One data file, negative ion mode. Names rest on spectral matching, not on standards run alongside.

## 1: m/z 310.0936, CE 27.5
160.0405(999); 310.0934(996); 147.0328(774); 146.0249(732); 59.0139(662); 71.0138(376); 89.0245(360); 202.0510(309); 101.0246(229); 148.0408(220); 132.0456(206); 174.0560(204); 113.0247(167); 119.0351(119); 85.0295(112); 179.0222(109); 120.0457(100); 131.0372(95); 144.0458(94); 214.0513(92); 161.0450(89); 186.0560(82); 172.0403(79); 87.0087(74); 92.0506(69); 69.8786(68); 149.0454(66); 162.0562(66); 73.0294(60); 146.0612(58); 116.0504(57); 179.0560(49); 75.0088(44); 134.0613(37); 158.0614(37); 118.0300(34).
C14H16NO7-; most likely C14H17NO7 as [M-H]-. No structure assigned. (p = 1.00).
Peak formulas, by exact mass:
  310.0934 C14H16NO7- (precursor)
  214.0513 C12H8NO3- (C2H8O4 lost)
  202.0510 C11H8NO3-
  186.0560 C11H8NO2-
  179.0560 C6H11O6-
  179.0222 C8H5NO4-•
  174.0560 C10H8NO2-
  172.0403 C10H6NO2-
  162.0562 C9H8NO2-
  160.0405 C9H6NO2-
  148.0408 C8H6NO2-
  147.0328 C8H5NO2-•
  146.0612 C9H8NO-
  144.0458 C9H6NO-
  132.0456 C8H6NO-
  120.0457 C7H6NO-
  119.0351 C4H7O4-
  116.0504 C8H6N-
  113.0247 C5H5O3-
  101.0246 C4H5O3-
  92.0506 C6H6N-
  89.0245 C3H5O3-
  87.0087 C3H3O3-
  85.0295 C4H5O2-
  75.0088 C2H3O3-
  73.0294 C3H5O2-
  71.0138 C3H3O2-
  59.0139 C2H3O2-

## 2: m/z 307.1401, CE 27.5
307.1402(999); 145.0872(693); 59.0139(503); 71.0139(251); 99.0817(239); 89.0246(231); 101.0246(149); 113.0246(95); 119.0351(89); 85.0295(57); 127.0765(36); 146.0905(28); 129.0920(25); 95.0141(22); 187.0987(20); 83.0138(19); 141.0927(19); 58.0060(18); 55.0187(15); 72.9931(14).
The ion is C13H23O8-. (p = 1.00).
Peak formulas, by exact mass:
  307.1402 C13H23O8- (precursor)
  145.0872 C7H13O3-
  127.0765 C7H11O2-
  119.0351 C4H7O4-
  113.0246 C5H5O3-
  101.0246 C4H5O3-
  99.0817 C6H11O-
  89.0246 C3H5O3-
  85.0295 C4H5O2-
  71.0139 C3H3O2-
  59.0139 C2H3O2-

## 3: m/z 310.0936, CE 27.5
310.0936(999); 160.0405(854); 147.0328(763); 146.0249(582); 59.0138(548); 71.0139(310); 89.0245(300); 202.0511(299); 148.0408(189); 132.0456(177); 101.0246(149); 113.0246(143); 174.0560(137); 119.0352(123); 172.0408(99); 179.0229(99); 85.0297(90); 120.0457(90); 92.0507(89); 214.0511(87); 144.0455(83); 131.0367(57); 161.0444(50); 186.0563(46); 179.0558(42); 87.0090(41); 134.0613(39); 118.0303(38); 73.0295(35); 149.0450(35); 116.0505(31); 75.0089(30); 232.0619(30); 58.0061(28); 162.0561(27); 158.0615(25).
C14H16NO7-; most likely C14H17NO7 as [M-H]-. No structure assigned. (p = 1.00).
Peak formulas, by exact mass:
  310.0936 C14H16NO7- (precursor)
  214.0511 C12H8NO3- (C2H8O4 lost)
  202.0511 C11H8NO3-
  186.0563 C11H8NO2-
  179.0558 C6H11O6-
  179.0229 C8H5NO4-•
  174.0560 C10H8NO2-
  172.0408 C10H6NO2-
  160.0405 C9H6NO2-
  148.0408 C8H6NO2-
  147.0328 C8H5NO2-•
  144.0455 C9H6NO-
  134.0613 C8H8NO-
  132.0456 C8H6NO-
  120.0457 C7H6NO-
  119.0352 C4H7O4-
  118.0303 C7H4NO-
  113.0246 C5H5O3-
  101.0246 C4H5O3-
  92.0507 C6H6N-
  89.0245 C3H5O3-
  87.0090 C3H3O3-
  85.0297 C4H5O2-
  73.0295 C3H5O2-
  71.0139 C3H3O2-
  59.0138 C2H3O2-

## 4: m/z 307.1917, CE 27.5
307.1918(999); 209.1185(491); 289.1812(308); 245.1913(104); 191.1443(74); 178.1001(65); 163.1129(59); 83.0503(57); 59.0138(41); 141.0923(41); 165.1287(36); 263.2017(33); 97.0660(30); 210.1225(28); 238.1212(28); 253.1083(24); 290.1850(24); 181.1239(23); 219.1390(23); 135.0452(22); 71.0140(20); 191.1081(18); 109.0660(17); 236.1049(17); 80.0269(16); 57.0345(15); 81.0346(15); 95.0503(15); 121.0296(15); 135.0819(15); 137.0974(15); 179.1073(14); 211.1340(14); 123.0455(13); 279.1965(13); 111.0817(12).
The ion is C18H27O4-. (p = 1.00).
Peak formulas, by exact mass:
  307.1918 C18H27O4- (precursor)
  289.1812 C18H25O3- (H2O lost)
  263.2017 C17H27O2- (CO2 lost)
  245.1913 C17H25O- (CH2O3 lost)
  219.1390 C14H19O2- (C4H8O2 lost)
  209.1185 C12H17O3- (C6H10O lost)
  191.1443 C13H19O-
  181.1239 C11H17O2-
  178.1001 C11H14O2-•
  165.1287 C11H17O-
  163.1129 C11H15O-
  141.0923 C8H13O2-
  135.0452 C8H7O2-
  97.0660 C6H9O-
  83.0503 C5H7O-
  71.0140 C3H3O2-
  59.0138 C2H3O2-

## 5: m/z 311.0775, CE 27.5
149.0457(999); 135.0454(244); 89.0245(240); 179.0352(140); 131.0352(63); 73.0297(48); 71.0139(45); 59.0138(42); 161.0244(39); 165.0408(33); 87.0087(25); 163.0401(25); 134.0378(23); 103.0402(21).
Putatively 4-[(E)-3-(3,4-dihydroxyphenyl)prop-2-enoyl]oxy-2,3-dihydroxy-2-methylbutanoic acid (C14H16O8, [M-H]-): CC(O)(C(=O)O)C(O)COC(=O)C=Cc1ccc(O)c(O)c1 Could also be 2-[(E)-3-(3,4-dihydroxyphenyl)prop-2-enoyl]oxy-3,4-dihydroxy-2-methylbutanoic acid (CC(OC(=O)C=Cc1ccc(O)c(O)c1)(C(=O)O)C(O)CO).
Peak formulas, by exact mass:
  179.0352 C9H7O4-
  161.0244 C9H5O3-
  149.0457 C5H9O5-
  135.0454 C8H7O2-
  131.0352 C5H7O4-
  103.0402 C4H7O3-
  89.0245 C3H5O3-
  87.0087 C3H3O3-
  73.0297 C3H5O2-
  71.0139 C3H3O2-
  59.0138 C2H3O2-

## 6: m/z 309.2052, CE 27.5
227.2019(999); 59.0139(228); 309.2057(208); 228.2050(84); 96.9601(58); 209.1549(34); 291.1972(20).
No confident match or formula.

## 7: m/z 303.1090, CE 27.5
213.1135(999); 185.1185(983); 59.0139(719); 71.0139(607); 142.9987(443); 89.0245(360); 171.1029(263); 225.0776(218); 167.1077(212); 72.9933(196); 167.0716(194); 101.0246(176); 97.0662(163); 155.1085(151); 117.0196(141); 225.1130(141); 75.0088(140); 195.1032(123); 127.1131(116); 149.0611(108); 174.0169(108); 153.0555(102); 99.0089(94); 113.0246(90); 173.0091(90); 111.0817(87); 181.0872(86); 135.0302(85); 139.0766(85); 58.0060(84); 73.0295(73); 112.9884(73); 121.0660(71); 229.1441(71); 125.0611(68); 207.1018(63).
The ion is C13H19O8-. (p = 0.98).
Peak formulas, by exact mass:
  225.1130 C12H17O4- (CH2O4 lost)
  225.0776 C11H13O5- (C2H6O3 lost)
  213.1135 C11H17O4- (C2H2O4 lost)
  195.1032 C11H15O3-
  185.1185 C10H17O3-
  181.0872 C10H13O3-
  174.0169 C6H6O6-•
  173.0091 C6H5O6-
  171.1029 C9H15O3-
  167.1077 C10H15O2-
  167.0716 C9H11O3-
  155.1085 C9H15O2-
  153.0555 C8H9O3-
  149.0611 C9H9O2-
  142.9987 C5H3O5-
  139.0766 C8H11O2-
  135.0302 C4H7O5-
  127.1131 C8H15O-
  125.0611 C7H9O2-
  121.0660 C8H9O-
  117.0196 C4H5O4-
  113.0246 C5H5O3-
  112.9884 C4HO4-
  111.0817 C7H11O-
  101.0246 C4H5O3-
  99.0089 C4H3O3-
  97.0662 C6H9O-
  89.0245 C3H5O3-
  75.0088 C2H3O3-
  73.0295 C3H5O2-
  72.9933 C2HO3-
  71.0139 C3H3O2-
  59.0139 C2H3O2-

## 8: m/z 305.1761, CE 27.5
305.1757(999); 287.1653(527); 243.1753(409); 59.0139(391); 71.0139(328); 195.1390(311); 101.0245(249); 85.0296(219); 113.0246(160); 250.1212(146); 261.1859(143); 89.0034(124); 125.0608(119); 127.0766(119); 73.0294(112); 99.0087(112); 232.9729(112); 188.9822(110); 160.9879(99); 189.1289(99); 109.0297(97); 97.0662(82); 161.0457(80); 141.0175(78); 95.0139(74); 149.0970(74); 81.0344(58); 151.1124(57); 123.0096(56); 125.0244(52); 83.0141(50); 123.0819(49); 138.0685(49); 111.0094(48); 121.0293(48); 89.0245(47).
C18H25O4-; most likely C18H26O4 as [M-H]-. No structure assigned. (p = 0.98).
Structure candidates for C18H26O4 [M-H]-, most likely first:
  CCC1C=CC(=O)C1C=CC(O)CC=CCCCCC(=O)O, p=0.09
  CCC1C(=O)C=CC1C=CC(O)CC=CCCCCC(=O)O, p=0.07
  CCC=CCC1C(=O)C=CC1C=CC(O)CCCCC(=O)O, p=0.06
  CCC=CC=C1C(=O)CCC1(O)CCCCC1CCC(=O)O1 (in silico), p=0.04
  something else, p=0.74
Peak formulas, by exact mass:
  305.1757 C18H25O4- (precursor)
  287.1653 C18H23O3- (H2O lost)
  261.1859 C17H25O2- (CO2 lost)
  250.1212 C14H18O4-•
  243.1753 C17H23O- (CH2O3 lost)
  195.1390 C12H19O2-
  189.1289 C13H17O-
  151.1124 C10H15O-
  149.0970 C10H13O-
  127.0766 C7H11O2-
  125.0608 C7H9O2-
  125.0244 C6H5O3-
  123.0819 C8H11O-
  121.0293 C7H5O2-
  113.0246 C5H5O3-
  111.0094 C5H3O3-
  109.0297 C6H5O2-
  101.0245 C4H5O3-
  99.0087 C4H3O3-
  97.0662 C6H9O-
  95.0139 C5H3O2-
  89.0245 C3H5O3-
  85.0296 C4H5O2-
  83.0141 C4H3O2-
  81.0344 C5H5O-
  73.0294 C3H5O2-
  71.0139 C3H3O2-
  59.0139 C2H3O2-

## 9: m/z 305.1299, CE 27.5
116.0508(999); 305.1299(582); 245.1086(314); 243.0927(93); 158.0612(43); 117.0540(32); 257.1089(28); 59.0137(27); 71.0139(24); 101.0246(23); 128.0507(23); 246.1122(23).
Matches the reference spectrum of Fusarindole B. Formula C19H18N2O2, ion [M-H]-, structure OCC(O)C(c1c[nH]c2ccccc12)c1c[nH]c2ccccc12.
Peak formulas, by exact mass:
  305.1299 C19H17N2O2- (precursor)
  257.1089 C18H13N2- (CH4O2 lost)
  245.1086 C17H13N2- (C2H4O2 lost)
  243.0927 C17H11N2- (C2H6O2 lost)
  158.0612 C10H8NO-
  128.0507 C9H6N-
  116.0508 C8H6N-

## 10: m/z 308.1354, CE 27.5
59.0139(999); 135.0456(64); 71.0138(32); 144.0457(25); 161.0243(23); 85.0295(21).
Best ion formula, uncertain: C12H22NO8-. (p = 0.84).
Peak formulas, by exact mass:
  135.0456 C8H7O2-
  59.0139 C2H3O2-

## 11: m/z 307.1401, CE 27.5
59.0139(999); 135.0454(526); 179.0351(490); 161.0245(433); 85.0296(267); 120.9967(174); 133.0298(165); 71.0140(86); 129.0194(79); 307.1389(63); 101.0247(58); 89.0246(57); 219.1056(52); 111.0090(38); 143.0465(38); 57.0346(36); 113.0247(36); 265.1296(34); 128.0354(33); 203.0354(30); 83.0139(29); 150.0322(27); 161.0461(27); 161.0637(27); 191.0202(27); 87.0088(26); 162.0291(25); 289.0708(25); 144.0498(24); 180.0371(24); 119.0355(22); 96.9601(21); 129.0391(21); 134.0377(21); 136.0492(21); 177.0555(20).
C13H23O8-; most likely C13H24O8 as [M-H]-. No structure assigned. Likely class: Fatty Acyls. (p = 0.94).
Peak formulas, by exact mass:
  307.1389 C13H23O8- (precursor)
  161.0245 C9H5O3-
  135.0454 C8H7O2-
  133.0298 C8H5O2-
  129.0194 C5H5O4-
  101.0247 C4H5O3-
  89.0246 C3H5O3-
  85.0296 C4H5O2-
  71.0140 C3H3O2-
  59.0139 C2H3O2-

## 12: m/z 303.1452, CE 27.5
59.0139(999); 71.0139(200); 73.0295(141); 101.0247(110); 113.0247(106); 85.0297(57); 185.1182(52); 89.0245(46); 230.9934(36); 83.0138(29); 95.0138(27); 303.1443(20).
C14H23O7-; most likely C14H24O7 as [M-H]-. No structure assigned. Likely class: Fatty Acyls. (p = 0.96).
Structure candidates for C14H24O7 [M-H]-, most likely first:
  CCC=CCCOC1OC(COC(C)=O)C(O)C(O)C1O (in silico), p=0.15
  something else, p=0.85
Peak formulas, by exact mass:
  303.1443 C14H23O7- (precursor)
  185.1182 C10H17O3-
  113.0247 C5H5O3-
  101.0247 C4H5O3-
  89.0245 C3H5O3-
  85.0297 C4H5O2-
  73.0295 C3H5O2-
  71.0139 C3H3O2-
  59.0139 C2H3O2-

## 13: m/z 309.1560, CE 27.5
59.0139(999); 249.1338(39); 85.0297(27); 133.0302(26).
The ion is C13H25O8-. (p = 1.00).
Peak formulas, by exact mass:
  59.0139 C2H3O2-

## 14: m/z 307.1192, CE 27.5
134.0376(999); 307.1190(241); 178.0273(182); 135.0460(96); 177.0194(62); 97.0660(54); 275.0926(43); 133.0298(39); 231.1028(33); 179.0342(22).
C16H19O6-; most likely C16H20O6 as [M-H]-. No structure assigned. Likely class: Cinnamic acids and derivatives. (p = 0.98).
Peak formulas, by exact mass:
  307.1190 C16H19O6- (precursor)
  275.0926 C15H15O5- (CH4O lost)
  178.0273 C9H6O4-•
  177.0194 C9H5O4-
  135.0460 C8H7O2-
  134.0376 C8H6O2-•
  97.0660 C6H9O-

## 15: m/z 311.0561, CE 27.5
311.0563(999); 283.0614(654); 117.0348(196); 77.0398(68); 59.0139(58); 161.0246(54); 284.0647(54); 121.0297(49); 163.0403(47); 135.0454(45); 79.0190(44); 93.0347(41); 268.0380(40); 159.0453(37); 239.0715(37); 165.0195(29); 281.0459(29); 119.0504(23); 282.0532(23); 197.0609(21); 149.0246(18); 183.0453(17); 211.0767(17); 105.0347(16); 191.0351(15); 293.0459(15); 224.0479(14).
C17H11O6-; most likely C17H12O6 as [M-H]-. No structure assigned. (p = 0.98).
Peak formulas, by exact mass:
  311.0563 C17H11O6- (precursor)
  283.0614 C16H11O5- (CO lost)
  281.0459 C16H9O5- (CH2O lost)
  239.0715 C15H11O3- (C2O3 lost)
  165.0195 C8H5O4-
  163.0403 C9H7O3-
  161.0246 C9H5O3-
  159.0453 C10H7O2-
  121.0297 C7H5O2-
  117.0348 C8H5O-
  93.0347 C6H5O-
  79.0190 C5H3O-
  77.0398 C6H5-
  59.0139 C2H3O2-

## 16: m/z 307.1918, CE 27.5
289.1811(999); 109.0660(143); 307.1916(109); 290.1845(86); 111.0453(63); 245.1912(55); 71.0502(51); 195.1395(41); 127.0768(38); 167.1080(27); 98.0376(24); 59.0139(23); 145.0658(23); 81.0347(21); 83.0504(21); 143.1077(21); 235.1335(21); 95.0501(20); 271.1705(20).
The ion is C18H27O4-. (p = 1.00).
Peak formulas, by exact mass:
  307.1916 C18H27O4- (precursor)
  289.1811 C18H25O3- (H2O lost)
  245.1912 C17H25O- (CH2O3 lost)
  195.1395 C12H19O2-
  111.0453 C6H7O2-
  109.0660 C7H9O-
  71.0502 C4H7O-

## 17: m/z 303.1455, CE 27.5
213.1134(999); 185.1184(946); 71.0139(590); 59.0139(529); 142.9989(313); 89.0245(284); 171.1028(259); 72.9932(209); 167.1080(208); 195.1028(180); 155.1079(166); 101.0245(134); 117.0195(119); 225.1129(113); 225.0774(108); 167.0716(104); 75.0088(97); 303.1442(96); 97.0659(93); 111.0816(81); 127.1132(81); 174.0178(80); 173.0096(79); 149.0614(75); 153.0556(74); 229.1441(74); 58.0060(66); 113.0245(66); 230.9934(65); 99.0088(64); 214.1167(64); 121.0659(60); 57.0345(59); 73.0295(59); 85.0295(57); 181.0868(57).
C14H23O7-; most likely C14H24O7 as [M-H]-. No structure assigned. (p = 0.96).
Peak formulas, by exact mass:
  303.1442 C14H23O7- (precursor)
  229.1441 C12H21O4- (C2H2O3 lost)
  225.1129 C12H17O4- (C2H6O3 lost)
  225.0774 C11H13O5- (C3H10O2 lost)
  213.1134 C11H17O4- (C3H6O3 lost)
  195.1028 C11H15O3-
  185.1184 C10H17O3-
  181.0868 C10H13O3-
  173.0096 C6H5O6-
  171.1028 C9H15O3-
  167.1080 C10H15O2-
  167.0716 C9H11O3-
  155.1079 C9H15O2-
  153.0556 C8H9O3-
  149.0614 C9H9O2-
  142.9989 C5H3O5-
  127.1132 C8H15O-
  121.0659 C8H9O-
  117.0195 C4H5O4-
  113.0245 C5H5O3-
  111.0816 C7H11O-
  101.0245 C4H5O3-
  99.0088 C4H3O3-
  97.0659 C6H9O-
  89.0245 C3H5O3-
  85.0295 C4H5O2-
  75.0088 C2H3O3-
  73.0295 C3H5O2-
  72.9932 C2HO3-
  71.0139 C3H3O2-
  59.0139 C2H3O2-
  57.0345 C3H5O-

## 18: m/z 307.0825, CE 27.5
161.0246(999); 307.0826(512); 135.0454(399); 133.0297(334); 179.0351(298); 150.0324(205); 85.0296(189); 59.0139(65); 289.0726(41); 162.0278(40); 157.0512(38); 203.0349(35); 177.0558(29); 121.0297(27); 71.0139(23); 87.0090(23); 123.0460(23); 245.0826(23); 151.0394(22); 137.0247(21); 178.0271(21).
C15H15O7-; most likely C15H16O7 as [M-H]-. No structure assigned. (p = 0.98).
Peak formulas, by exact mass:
  307.0826 C15H15O7- (precursor)
  289.0726 C15H13O6- (H2O lost)
  179.0351 C9H7O4-
  161.0246 C9H5O3-
  150.0324 C8H6O3-•
  135.0454 C8H7O2-
  133.0297 C8H5O2-
  85.0296 C4H5O2-
  59.0139 C2H3O2-

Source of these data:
Organism listed for the study: Phyllostachys edulis
Acquired on: Q Exactive
Title: Reference metabolome of Phyllostachys edulis, several tissues, redundant spectra removed
